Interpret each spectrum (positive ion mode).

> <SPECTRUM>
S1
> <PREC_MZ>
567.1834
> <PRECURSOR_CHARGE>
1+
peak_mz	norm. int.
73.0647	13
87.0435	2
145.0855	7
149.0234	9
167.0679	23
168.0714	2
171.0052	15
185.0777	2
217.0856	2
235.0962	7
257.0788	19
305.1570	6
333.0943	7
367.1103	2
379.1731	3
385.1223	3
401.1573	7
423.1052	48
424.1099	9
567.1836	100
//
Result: Ion C28H32NaO11+, likely [M+Na]+ of C28H32O11; structure open. Likely class: Benzene and substituted derivatives. Confidence 0.96. RT = 18.3 min.
Annotated peaks: 567.1836 precursor | 423.1052 C21H20NaO8+ | 401.1573 C20H26NaO7+ | 333.0943 C15H18NaO7+ | 257.0788 C13H14NaO4+ | 235.0962 C13H15O4+ | 217.0856 C13H13O3+ | 185.0777 C7H14NaO4+ | 167.0679 C7H12NaO3+ | 149.0234 C8H5O3+ | 145.0855 C7H13O3+ | 87.0435 C4H7O2+ | 73.0647 C4H9O+

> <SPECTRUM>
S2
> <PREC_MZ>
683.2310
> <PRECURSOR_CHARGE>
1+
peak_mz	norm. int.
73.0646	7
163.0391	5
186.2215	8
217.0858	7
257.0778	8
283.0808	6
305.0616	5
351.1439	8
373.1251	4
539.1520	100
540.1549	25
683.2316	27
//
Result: Ion C33H40NaO14+, likely [M+Na]+ of C33H40O14; structure open. Confidence 0.95. RT = 19.3 min.
Annotated peaks: 683.2316 precursor | 539.1520 C26H28NaO11+ | 373.1251 C18H22NaO7+ | 351.1439 C18H23O7+ | 283.0808 C13H15O7+ | 257.0778 C13H14NaO4+ | 217.0858 C13H13O3+ | 163.0391 C9H7O3+ | 73.0646 C4H9O+

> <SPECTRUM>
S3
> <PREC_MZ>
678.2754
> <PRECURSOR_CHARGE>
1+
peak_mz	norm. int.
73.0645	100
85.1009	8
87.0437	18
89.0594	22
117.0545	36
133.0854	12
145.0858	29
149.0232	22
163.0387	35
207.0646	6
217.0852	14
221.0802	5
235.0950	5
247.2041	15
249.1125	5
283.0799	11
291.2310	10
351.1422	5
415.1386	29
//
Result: Ion C33H44NO14+, likely [M+NH4]+ of C33H40O14; structure open. Confidence 0.91. RT = 19.3 min.
Annotated peaks: 415.1386 C22H23O8+ | 351.1422 C18H23O7+ | 291.2310 C19H31O2+ | 283.0799 C13H15O7+ | 249.1125 C14H17O4+ | 221.0802 C12H13O4+ | 217.0852 C13H13O3+ | 207.0646 C11H11O4+ | 163.0387 C9H7O3+ | 149.0232 C8H5O3+ | 145.0858 C7H13O3+ | 133.0854 C6H13O3+ | 117.0545 C5H9O3+ | 89.0594 C4H9O2+ | 87.0437 C4H7O2+ | 85.1009 C6H13+ | 73.0645 C4H9O+

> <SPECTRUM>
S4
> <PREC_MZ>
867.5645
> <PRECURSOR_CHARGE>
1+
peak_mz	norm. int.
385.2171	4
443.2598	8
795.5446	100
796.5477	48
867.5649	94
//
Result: Not annotated. RT = 18.7 min

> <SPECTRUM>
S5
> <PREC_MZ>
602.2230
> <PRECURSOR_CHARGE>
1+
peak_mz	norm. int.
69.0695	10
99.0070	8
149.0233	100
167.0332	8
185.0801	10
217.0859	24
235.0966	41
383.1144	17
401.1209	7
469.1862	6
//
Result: Ion C30H36NO12+, likely [M+NH4]+ of C30H32O12; structure open. Confidence 0.97. RT = 18.1 min.
Annotated peaks: 469.1862 C26H29O8+ | 235.0966 C13H15O4+ | 217.0859 C13H13O3+ | 185.0801 C9H13O4+ | 167.0332 C8H7O4+ | 149.0233 C8H5O3+ | 99.0070 C4H3O3+ | 69.0695 C5H9+
Candidates for C30H32O12 [M+NH4]+, with the chance of each: 0.12 CC(C)(COC(=O)C=CC(=O)O)COC(=O)c1ccc(C(=O)OCC(C)(C)COC(=O)c2ccc(C(=O)O)cc2)cc1 (in silico) | 0.88 none of these

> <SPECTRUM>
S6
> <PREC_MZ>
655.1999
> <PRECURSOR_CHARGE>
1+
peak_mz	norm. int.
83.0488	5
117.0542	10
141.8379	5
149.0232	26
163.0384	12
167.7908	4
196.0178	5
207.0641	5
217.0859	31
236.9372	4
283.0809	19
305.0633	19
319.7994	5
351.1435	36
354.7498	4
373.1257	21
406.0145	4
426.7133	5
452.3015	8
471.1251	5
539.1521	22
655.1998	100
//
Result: Ion C31H36NaO14+, likely [M+Na]+ of C31H36O14; structure open. Confidence 0.93. RT = 18.5 min.
Annotated peaks: 655.1998 precursor | 539.1521 C26H28NaO11+ | 471.1251 C22H24NaO10+ | 406.0145 C15H11NaO12+• | 373.1257 C18H22NaO7+ | 351.1435 C18H23O7+ | 305.0633 C13H14NaO7+ | 283.0809 C13H15O7+ | 217.0859 C13H13O3+ | 207.0641 C11H11O4+ | 163.0384 C9H7O3+ | 149.0232 C8H5O3+ | 117.0542 C5H9O3+ | 83.0488 C5H7O+

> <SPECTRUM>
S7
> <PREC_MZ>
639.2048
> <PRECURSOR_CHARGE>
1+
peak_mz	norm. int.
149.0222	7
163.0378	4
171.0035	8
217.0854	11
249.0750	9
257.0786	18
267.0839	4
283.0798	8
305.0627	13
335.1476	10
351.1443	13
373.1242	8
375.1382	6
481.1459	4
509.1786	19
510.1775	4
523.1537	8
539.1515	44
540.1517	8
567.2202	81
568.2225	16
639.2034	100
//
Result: Ion C31H36NaO13+, likely [M+Na]+ of C31H36O13; structure open. Confidence 0.93. RT = 18.4 min.
Annotated peaks: 639.2034 precursor | 539.1515 C26H28NaO11+ | 481.1459 C24H26NaO9+ | 373.1242 C18H22NaO7+ | 351.1443 C18H23O7+ | 335.1476 C18H23O6+ | 305.0627 C13H14NaO7+ | 283.0798 C13H15O7+ | 267.0839 C11H16NaO6+ | 257.0786 C13H14NaO4+ | 249.0750 C13H13O5+ | 217.0854 C13H13O3+ | 163.0378 C9H7O3+ | 149.0222 C8H5O3+

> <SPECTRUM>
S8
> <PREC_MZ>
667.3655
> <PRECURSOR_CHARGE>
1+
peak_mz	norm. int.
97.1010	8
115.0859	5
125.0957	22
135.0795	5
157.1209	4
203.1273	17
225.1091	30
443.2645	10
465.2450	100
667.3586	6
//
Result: Ion C33H56NaO12+, likely [M+Na]+ of C33H56O12; structure open. Confidence 0.98. RT = 20.4 min.
Annotated peaks: 667.3586 precursor | 465.2450 C23H38NaO8+ | 443.2645 C23H39O8+ | 225.1091 C10H18NaO4+ | 203.1273 C10H19O4+ | 135.0795 C9H11O+ | 125.0957 C8H13O+ | 97.1010 C7H13+
Candidates for C33H56O12 [M+Na]+, with the chance of each: 0.20 COC(=O)CCCCCCCC(=O)OCC(COC(=O)CCCCCCCC(=O)OC)OC(=O)CCCCCCCC(=O)OC (in silico) | 0.80 none of these

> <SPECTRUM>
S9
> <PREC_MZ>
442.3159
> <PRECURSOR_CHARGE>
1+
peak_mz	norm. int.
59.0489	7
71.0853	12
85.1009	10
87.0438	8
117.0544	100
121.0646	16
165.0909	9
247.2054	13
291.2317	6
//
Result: Ion formula C24H44NO6+; adduct and structure open. Confidence 1.00. RT = 20.4 min.
Annotated peaks: 291.2317 C19H31O2+ | 247.2054 C17H27O+ | 165.0909 C10H13O2+ | 121.0646 C8H9O+ | 117.0544 C5H9O3+ | 87.0438 C4H7O2+ | 85.1009 C6H13+ | 71.0853 C5H11+ | 59.0489 C3H7O+

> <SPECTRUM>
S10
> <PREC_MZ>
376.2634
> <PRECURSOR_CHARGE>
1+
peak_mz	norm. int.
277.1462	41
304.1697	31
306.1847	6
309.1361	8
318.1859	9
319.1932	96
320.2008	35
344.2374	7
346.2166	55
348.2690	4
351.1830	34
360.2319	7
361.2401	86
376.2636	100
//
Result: Ion formula C26H34NO+; adduct and structure open. Confidence 0.98. RT = 21.0 min.
Annotated peaks: 376.2636 precursor | 361.2401 C25H31NO+• | 360.2319 C25H30NO+ loss of CH4 | 348.2690 C25H34N+ loss of CO | 346.2166 C24H28NO+ loss of C2H6 | 344.2374 C25H30N+ loss of CH4O | 320.2008 C22H26NO+ loss of C4H8 | 319.1932 C22H25NO+• | 318.1859 C22H24NO+ loss of C4H10 | 306.1847 C21H24NO+ loss of C5H10 | 304.1697 C21H22NO+ loss of C5H12 | 277.1462 C19H19NO+•

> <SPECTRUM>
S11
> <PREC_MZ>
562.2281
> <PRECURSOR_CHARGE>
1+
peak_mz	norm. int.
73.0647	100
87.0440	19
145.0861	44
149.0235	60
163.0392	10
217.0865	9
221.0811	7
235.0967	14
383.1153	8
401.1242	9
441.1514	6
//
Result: Ion C28H36NO11+, likely [M+NH4]+ of C28H32O11; structure open. Confidence 0.99. RT = 18.4 min.
Annotated peaks: 235.0967 C13H15O4+ | 221.0811 C12H13O4+ | 217.0865 C13H13O3+ | 163.0392 C9H7O3+ | 149.0235 C8H5O3+ | 145.0861 C7H13O3+ | 87.0440 C4H7O2+ | 73.0647 C4H9O+

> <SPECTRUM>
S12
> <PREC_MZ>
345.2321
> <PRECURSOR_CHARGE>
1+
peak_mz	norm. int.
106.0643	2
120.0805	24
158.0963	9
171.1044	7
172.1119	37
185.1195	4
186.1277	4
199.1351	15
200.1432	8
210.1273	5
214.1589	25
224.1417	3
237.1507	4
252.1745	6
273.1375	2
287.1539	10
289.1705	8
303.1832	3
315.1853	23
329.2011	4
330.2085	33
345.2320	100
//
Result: Ion formula C24H29N2+; adduct and structure open. Confidence 1.00. RT = 19.9 min.
Annotated peaks: 345.2320 precursor | 330.2085 C23H26N2+• | 329.2011 C23H25N2+ loss of CH4 | 315.1853 C22H23N2+ loss of C2H6 | 289.1705 C20H21N2+ loss of C4H8 | 287.1539 C20H19N2+ loss of C4H10 | 273.1375 C19H17N2+ loss of C5H12 | 252.1745 C18H22N+ loss of C6H7N | 237.1507 C17H19N+• | 214.1589 C15H20N+ | 210.1273 C15H16N+ | 200.1432 C14H18N+ | 199.1351 C14H17N+• | 186.1277 C13H16N+ | 185.1195 C13H15N+• | 172.1119 C12H14N+ | 171.1044 C12H13N+• | 158.0963 C11H12N+ | 120.0805 C8H10N+ | 106.0643 C7H8N+

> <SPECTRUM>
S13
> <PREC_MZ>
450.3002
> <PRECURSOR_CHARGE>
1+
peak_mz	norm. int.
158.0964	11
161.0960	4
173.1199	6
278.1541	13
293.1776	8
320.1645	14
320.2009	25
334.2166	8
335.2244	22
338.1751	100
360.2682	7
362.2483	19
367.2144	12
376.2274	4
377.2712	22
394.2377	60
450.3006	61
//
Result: Ion C29H40NO3+, likely [M+H]+ of C29H39NO3; structure open. Confidence 0.73. RT = 20.1 min.
Annotated peaks: 450.3006 precursor | 394.2377 C25H32NO3+ loss of C4H8 | 377.2712 C26H35NO+• | 376.2274 C25H30NO2+ loss of C4H10O | 367.2144 C23H29NO3+• | 362.2483 C25H32NO+ loss of C4H8O2 | 360.2682 C26H34N+ loss of C3H6O3 | 338.1751 C21H24NO3+ | 335.2244 C23H29NO+• | 334.2166 C23H28NO+ | 320.2009 C22H26NO+ | 320.1645 C21H22NO2+ | 278.1541 C19H20NO+ | 161.0960 C11H13O+ | 158.0964 C11H12N+

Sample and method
Source given for the study: environmental samples
MS platform: Q Exactive
Preparation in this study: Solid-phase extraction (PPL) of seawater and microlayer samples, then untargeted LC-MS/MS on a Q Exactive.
Material: dissolved organic matter
Extract: solid-phase extraction (PPL)
Setting: seaspray mesocosm
Study: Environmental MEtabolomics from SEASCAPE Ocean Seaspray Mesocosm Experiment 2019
